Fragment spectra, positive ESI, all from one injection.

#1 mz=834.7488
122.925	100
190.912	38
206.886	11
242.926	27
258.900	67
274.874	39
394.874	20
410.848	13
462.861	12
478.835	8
Unknown. It comes off at 0.8 min.

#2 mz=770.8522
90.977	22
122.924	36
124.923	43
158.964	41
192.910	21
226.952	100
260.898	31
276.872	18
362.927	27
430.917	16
Unassigned. It comes off at 0.8 min.

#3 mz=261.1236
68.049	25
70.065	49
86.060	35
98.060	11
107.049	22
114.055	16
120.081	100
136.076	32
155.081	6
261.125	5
Composition C14H17N2O3+; not identified further. It comes off at 0.7 min.
Peaks: 261.125 = precursor; 155.081 = C7H11N2O2+; 136.076 = C8H10NO+; 120.081 = C8H10N+; 114.055 = C5H8NO2+; 107.049 = C7H7O+; 98.060 = C5H8NO+; 86.060 = C4H8NO+; 70.065 = C4H8N+; 68.049 = C4H6N+

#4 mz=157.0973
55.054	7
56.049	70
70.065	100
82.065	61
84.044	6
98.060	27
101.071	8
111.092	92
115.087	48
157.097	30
Ion C7H13N2O2+, likely [M+H]+ of C7H12N2O2; structure open. It comes off at 0.9 min.
Peaks: 157.097 = precursor; 115.087 = C5H11N2O+ loss of C2H2O; 111.092 = C6H11N2+ loss of CH2O2; 101.071 = C4H9N2O+ loss of C3H4O; 98.060 = C5H8NO+ loss of C2H5NO; 84.044 = C4H6NO+ loss of C3H7NO; 82.065 = C5H8N+ loss of C2H5NO2; 70.065 = C4H8N+ loss of C3H5NO2; 56.049 = C3H6N+; 55.054 = C4H7+

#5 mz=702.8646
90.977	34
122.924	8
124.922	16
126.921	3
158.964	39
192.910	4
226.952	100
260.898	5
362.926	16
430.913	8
Unassigned. It comes off at 0.8 min.

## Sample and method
Source: Amycolatopsis japonicum
MS platform: Orbitrap ID-X
Preparation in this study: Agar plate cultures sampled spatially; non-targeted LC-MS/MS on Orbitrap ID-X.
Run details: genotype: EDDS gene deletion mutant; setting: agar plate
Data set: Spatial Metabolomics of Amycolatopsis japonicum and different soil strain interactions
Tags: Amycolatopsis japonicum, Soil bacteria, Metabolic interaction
